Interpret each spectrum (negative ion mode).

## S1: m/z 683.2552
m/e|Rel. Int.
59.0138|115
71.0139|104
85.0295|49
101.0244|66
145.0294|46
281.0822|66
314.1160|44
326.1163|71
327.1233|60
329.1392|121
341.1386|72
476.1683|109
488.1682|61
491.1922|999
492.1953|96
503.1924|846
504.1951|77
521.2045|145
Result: Likely formula C32H44O16 ([M-H]-, ion C32H43O16-). Estimated probability 1.00. CE 27.5.
Assigned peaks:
- 59.0138 C2H3O2-
- 71.0139 C3H3O2-
- 85.0295 C4H5O2-
- 101.0244 C4H5O3-
- 145.0294 C9H5O2-
- 281.0822 C17H13O4-
- 491.1922 C25H31O10-
- 503.1924 C26H31O10-
- 521.2045 C26H33O11-

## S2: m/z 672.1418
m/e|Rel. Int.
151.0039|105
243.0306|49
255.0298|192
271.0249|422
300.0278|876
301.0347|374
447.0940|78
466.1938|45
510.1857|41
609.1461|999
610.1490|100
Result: No confident match or formula. CE 27.5.

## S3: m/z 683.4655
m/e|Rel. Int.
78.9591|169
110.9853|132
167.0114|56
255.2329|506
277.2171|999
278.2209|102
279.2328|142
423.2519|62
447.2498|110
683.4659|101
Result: Likely formula C38H69O8P ([M-H]-, ion C38H68O8P-). Class: Glycerophospholipids. Estimated probability 0.97. CE 27.5.
Assigned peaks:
- 78.9591 O3P-
- 110.9853 CH4O4P-
- 167.0114 C4H8O5P-
- 255.2329 C16H31O2-
- 277.2171 C18H29O2-
- 279.2328 C18H31O2-
- 423.2519 C20H40O7P-
- 683.4659 precursor
Structure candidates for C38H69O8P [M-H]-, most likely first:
- CCCCCC=CCC=CCC=CCCCCC(=O)OC(COC(=O)CCCCCCCCCCCCCCC)COP(=O)(O)OC (in silico) 0.10
- CCC=CCC=CCC=CCCCCCCCC(=O)OCC(COP(=O)(O)OC)OC(=O)CCCCCCCCCCCCCCC (in silico) 0.07
- something else 0.83

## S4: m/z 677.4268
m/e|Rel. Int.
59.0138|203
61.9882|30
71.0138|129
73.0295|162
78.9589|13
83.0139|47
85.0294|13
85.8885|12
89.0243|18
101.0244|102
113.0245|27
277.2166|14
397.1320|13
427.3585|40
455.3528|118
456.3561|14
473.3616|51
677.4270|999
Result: Composition C38H61O10-; not identified further. Class: Prenol lipids. Estimated probability 0.97. CE 27.5.
Assigned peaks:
- 59.0138 C2H3O2-
- 71.0138 C3H3O2-
- 73.0295 C3H5O2-
- 83.0139 C4H3O2-
- 85.0294 C4H5O2-
- 89.0243 C3H5O3-
- 101.0244 C4H5O3-
- 113.0245 C5H5O3-
- 427.3585 C29H47O2-
- 455.3528 C30H47O3-
- 677.4270 precursor

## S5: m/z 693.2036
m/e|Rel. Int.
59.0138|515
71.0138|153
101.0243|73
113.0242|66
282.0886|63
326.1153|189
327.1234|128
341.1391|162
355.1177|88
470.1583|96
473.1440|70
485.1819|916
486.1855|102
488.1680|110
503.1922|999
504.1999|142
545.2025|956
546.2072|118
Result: Composition C32H37O17-; not identified further. Estimated probability 0.97. CE 27.5.
Assigned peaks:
- 59.0138 C2H3O2-
- 71.0138 C3H3O2-
- 101.0243 C4H5O3-
- 113.0242 C5H5O3-
- 485.1819 C26H29O9-
- 503.1922 C26H31O10-
- 504.1999 C26H32O10-•
- 545.2025 C28H33O11-

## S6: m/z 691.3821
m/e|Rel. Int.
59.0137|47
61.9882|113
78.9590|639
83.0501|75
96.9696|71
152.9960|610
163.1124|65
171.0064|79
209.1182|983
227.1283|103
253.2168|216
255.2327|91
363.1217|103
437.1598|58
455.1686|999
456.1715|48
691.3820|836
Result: Composition C34H60O12P-; not identified further. Estimated probability 0.99. CE 27.5.
Assigned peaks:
- 59.0137 C2H3O2-
- 78.9590 O3P-
- 83.0501 C5H7O-
- 96.9696 H2O4P-
- 152.9960 C3H6O5P-
- 163.1124 C11H15O-
- 171.0064 C3H8O6P-
- 209.1182 C12H17O3-
- 255.2327 C16H31O2-
- 363.1217 C15H24O8P-
- 437.1598 C18H30O10P-
- 455.1686 C18H32O11P-
- 691.3820 precursor

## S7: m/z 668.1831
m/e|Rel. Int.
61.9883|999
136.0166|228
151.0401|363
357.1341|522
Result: The ion is best explained as C29H34NO17-. CE 27.5.
Assigned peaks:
- 136.0166 C7H4O3-•
- 151.0401 C8H7O3-
- 357.1341 C20H21O6-

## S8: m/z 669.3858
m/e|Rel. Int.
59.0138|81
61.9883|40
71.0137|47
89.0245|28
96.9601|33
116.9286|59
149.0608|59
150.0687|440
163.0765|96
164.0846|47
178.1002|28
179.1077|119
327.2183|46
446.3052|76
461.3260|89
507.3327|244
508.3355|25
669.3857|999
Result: Likely formula C35H58O12 ([M-H]-, ion C35H57O12-). Estimated probability 0.97. CE 27.5.
Assigned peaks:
- 59.0138 C2H3O2-
- 71.0137 C3H3O2-
- 89.0245 C3H5O3-
- 149.0608 C9H9O2-
- 150.0687 C9H10O2-•
- 163.0765 C10H11O2-
- 164.0846 C10H12O2-•
- 179.1077 C11H15O2-
- 327.2183 C18H31O5-
- 446.3052 C27H42O5-•
- 507.3327 C29H47O7-
- 669.3857 precursor

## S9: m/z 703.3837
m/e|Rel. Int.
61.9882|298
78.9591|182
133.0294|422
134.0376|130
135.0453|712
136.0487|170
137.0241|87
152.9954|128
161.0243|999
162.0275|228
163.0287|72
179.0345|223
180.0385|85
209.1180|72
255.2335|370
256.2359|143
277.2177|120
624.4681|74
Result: Not annotated. CE 27.5.

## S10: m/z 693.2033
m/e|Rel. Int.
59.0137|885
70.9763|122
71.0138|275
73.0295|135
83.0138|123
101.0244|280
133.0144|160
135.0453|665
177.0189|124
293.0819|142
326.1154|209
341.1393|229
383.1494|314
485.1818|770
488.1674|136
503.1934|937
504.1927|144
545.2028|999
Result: Composition C32H37O17-; not identified further. Estimated probability 0.97. CE 27.5.
Assigned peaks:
- 59.0137 C2H3O2-
- 71.0138 C3H3O2-
- 73.0295 C3H5O2-
- 83.0138 C4H3O2-
- 101.0244 C4H5O3-
- 133.0144 C4H5O5-
- 135.0453 C8H7O2-
- 177.0189 C9H5O4-
- 293.0819 C18H13O4-
- 341.1393 C20H21O5-
- 485.1818 C26H29O9-
- 503.1934 C26H31O10-
- 545.2028 C28H33O11-

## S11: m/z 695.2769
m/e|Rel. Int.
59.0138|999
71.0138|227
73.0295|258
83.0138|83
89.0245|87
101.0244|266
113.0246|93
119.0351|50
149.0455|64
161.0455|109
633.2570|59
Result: Composition C30H47O18-; not identified further. Estimated probability 0.95. CE 27.5.
Assigned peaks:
- 59.0138 C2H3O2-
- 71.0138 C3H3O2-
- 73.0295 C3H5O2-
- 83.0138 C4H3O2-
- 89.0245 C3H5O3-
- 101.0244 C4H5O3-
- 113.0246 C5H5O3-
- 119.0351 C4H7O4-
- 149.0455 C5H9O5-
- 161.0455 C6H9O5-

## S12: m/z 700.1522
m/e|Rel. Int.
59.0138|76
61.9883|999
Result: No annotation. CE 27.5.

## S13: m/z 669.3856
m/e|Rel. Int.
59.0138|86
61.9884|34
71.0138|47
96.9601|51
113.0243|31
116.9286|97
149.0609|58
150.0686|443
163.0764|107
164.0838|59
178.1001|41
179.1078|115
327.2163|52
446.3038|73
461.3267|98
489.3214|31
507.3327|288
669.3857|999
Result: Likely formula C35H58O12 ([M-H]-, ion C35H57O12-). Estimated probability 0.96. CE 27.5.
Assigned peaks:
- 59.0138 C2H3O2-
- 71.0138 C3H3O2-
- 113.0243 C5H5O3-
- 149.0609 C9H9O2-
- 150.0686 C9H10O2-•
- 163.0764 C10H11O2-
- 164.0838 C10H12O2-•
- 179.1078 C11H15O2-
- 446.3038 C27H42O5-•
- 507.3327 C29H47O7-
- 669.3857 precursor

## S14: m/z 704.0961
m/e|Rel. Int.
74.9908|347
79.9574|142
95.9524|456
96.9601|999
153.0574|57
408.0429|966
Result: Best formula C24H29F2NO19S as [M-H]-; not identified further. CE 27.5.
Assigned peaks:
- 74.9908 C2H3OS-
- 96.9601 HO4S-
- 153.0574 C5H10FO4-

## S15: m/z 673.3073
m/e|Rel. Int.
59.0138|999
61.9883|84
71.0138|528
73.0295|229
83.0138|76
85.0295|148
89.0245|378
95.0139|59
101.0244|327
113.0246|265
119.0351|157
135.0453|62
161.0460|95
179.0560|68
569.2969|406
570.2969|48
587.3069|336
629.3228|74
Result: Likely formula C32H50O15 ([M-H]-, ion C32H49O15-). Estimated probability 0.81. CE 27.5.
Assigned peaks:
- 59.0138 C2H3O2-
- 71.0138 C3H3O2-
- 73.0295 C3H5O2-
- 83.0138 C4H3O2-
- 85.0295 C4H5O2-
- 89.0245 C3H5O3-
- 95.0139 C5H3O2-
- 101.0244 C4H5O3-
- 113.0246 C5H5O3-
- 119.0351 C4H7O4-
- 135.0453 C8H7O2-
- 161.0460 C6H9O5-
- 179.0560 C6H11O6-
- 569.2969 C29H45O11-
- 587.3069 C29H47O12- loss of C3H2O3

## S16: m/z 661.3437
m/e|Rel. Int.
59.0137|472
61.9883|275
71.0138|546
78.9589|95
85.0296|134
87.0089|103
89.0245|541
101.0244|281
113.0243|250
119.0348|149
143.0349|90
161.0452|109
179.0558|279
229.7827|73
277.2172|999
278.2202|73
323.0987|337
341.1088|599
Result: Composition C32H53O14-; not identified further. Estimated probability 0.93. CE 27.5.
Assigned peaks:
- 59.0137 C2H3O2-
- 71.0138 C3H3O2-
- 85.0296 C4H5O2-
- 87.0089 C3H3O3-
- 89.0245 C3H5O3-
- 101.0244 C4H5O3-
- 113.0243 C5H5O3-
- 119.0348 C4H7O4-
- 143.0349 C6H7O4-
- 161.0452 C6H9O5-
- 179.0558 C6H11O6-
- 277.2172 C18H29O2-
- 323.0987 C12H19O10-
- 341.1088 C12H21O11-

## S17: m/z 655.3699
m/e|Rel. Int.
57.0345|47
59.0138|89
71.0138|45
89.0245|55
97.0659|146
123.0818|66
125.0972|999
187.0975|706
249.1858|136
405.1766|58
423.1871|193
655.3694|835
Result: The ion is best explained as C34H55O12-. CE 27.5.
Assigned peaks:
- 57.0345 C3H5O-
- 59.0138 C2H3O2-
- 71.0138 C3H3O2-
- 89.0245 C3H5O3-
- 97.0659 C6H9O-
- 123.0818 C8H11O-
- 125.0972 C8H13O-
- 187.0975 C9H15O4-
- 249.1858 C16H25O2-
- 405.1766 C18H29O10-
- 423.1871 C18H31O11-
- 655.3694 precursor

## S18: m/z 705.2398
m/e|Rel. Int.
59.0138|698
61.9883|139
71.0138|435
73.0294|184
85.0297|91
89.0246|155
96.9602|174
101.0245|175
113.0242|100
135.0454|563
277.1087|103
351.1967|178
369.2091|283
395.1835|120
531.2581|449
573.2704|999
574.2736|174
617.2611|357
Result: Composition C34H41O16-; not identified further. Estimated probability 0.97. CE 27.5.
Assigned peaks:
- 59.0138 C2H3O2-
- 71.0138 C3H3O2-
- 73.0294 C3H5O2-
- 85.0297 C4H5O2-
- 89.0246 C3H5O3-
- 101.0245 C4H5O3-
- 113.0242 C5H5O3-
- 135.0454 C8H7O2-
- 277.1087 C15H17O5-
- 351.1967 C23H27O3-
- 369.2091 C23H29O4-
- 573.2704 C31H41O10-
- 617.2611 C32H41O12- loss of C2O4

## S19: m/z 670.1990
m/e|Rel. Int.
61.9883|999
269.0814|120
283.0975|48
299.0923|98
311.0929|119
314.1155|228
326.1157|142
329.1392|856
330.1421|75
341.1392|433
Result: Not annotated. CE 27.5.

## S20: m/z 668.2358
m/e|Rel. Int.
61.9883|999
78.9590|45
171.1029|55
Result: Unassigned. CE 27.5.

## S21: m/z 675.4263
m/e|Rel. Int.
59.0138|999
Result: No annotation. CE 27.5.

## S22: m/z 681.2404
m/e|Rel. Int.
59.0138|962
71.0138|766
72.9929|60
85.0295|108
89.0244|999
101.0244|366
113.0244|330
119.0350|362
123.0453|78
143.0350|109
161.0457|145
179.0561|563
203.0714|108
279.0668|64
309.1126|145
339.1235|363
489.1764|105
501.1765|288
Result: Composition C32H41O16-; not identified further. Estimated probability 1.00. CE 27.5.
Assigned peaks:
- 59.0138 C2H3O2-
- 71.0138 C3H3O2-
- 72.9929 C2HO3-
- 85.0295 C4H5O2-
- 89.0244 C3H5O3-
- 101.0244 C4H5O3-
- 113.0244 C5H5O3-
- 119.0350 C4H7O4-
- 123.0453 C7H7O2-
- 143.0350 C6H7O4-
- 161.0457 C6H9O5-
- 179.0561 C6H11O6-
- 203.0714 C12H11O3-
- 279.0668 C17H11O4-
- 489.1764 C25H29O10-
- 501.1765 C26H29O10-

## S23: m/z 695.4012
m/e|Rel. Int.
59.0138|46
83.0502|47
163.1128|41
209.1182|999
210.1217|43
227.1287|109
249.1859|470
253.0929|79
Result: Not annotated. CE 27.5.

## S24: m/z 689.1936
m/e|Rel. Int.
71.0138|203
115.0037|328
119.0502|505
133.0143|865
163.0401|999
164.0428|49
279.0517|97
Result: Ion C29H37O19-; neutral C29H38O19, RDBE 11; structure open. CE 27.5.
Assigned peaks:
- 71.0138 C3H3O2-
- 115.0037 C4H3O4-
- 119.0502 C8H7O-
- 133.0143 C4H5O5-
- 163.0401 C9H7O3-
- 279.0517 C13H11O7-

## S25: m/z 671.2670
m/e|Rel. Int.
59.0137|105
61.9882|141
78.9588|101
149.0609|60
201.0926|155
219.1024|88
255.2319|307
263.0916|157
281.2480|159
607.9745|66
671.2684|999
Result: No confident match or formula. CE 27.5.

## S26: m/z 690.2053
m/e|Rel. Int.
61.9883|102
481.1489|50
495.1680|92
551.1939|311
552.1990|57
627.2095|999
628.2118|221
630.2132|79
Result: No annotation. CE 27.5.

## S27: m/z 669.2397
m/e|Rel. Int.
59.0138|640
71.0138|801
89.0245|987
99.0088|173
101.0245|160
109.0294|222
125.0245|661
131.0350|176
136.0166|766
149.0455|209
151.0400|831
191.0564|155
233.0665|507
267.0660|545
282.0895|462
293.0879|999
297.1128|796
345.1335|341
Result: Likely formula C31H42O16 ([M-H]-, ion C31H41O16-). Estimated probability 1.00. CE 27.5.
Assigned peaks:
- 59.0138 C2H3O2-
- 71.0138 C3H3O2-
- 89.0245 C3H5O3-
- 99.0088 C4H3O3-
- 101.0245 C4H5O3-
- 109.0294 C6H5O2-
- 125.0245 C6H5O3-
- 131.0350 C5H7O4-
- 136.0166 C7H4O3-•
- 149.0455 C5H9O5-
- 151.0400 C8H7O3-
- 191.0564 C7H11O6-
- 233.0665 C9H13O7-
- 267.0660 C16H11O4-
- 282.0895 C17H14O4-•
- 293.0879 C11H17O9-
Structure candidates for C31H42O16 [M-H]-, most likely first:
- COc1cc(C2OC(c3ccc(OC4OC(COC5OCC(O)(CO)C5O)C(O)C(O)C4O)c(OC)c3)C(CO)C2CO)ccc1O (in silico) 0.13
- COc1cc(C2OCC(C(O)c3ccc(OC4OC(COC5OCC(O)(CO)C5O)C(O)C(O)C4O)c(OC)c3)C2CO)ccc1O (in silico) 0.04
- something else 0.83

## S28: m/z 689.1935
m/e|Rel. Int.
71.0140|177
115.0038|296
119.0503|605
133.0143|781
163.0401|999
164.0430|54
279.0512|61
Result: Formula C29H38O19 ([M-H]-), rings plus double bonds: 11. No structure assigned. CE 27.5.
Assigned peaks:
- 71.0140 C3H3O2-
- 115.0038 C4H3O4-
- 119.0503 C8H7O-
- 133.0143 C4H5O5-
- 163.0401 C9H7O3-
- 279.0512 C13H11O7-

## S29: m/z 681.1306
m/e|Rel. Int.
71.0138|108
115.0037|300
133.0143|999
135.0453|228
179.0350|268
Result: Tentative composition C29H29O19-. Estimated probability 0.72. CE 27.5.
Assigned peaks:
- 71.0138 C3H3O2-
- 115.0037 C4H3O4-
- 133.0143 C4H5O5-
- 135.0453 C8H7O2-
- 179.0350 C9H7O4-

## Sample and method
Source given for the study: Adiantum capillus-veneris
MS platform: Q Exactive
Data set: Reference metabolome of Adiantum capillus-veneris, several tissues, redundant spectra removed
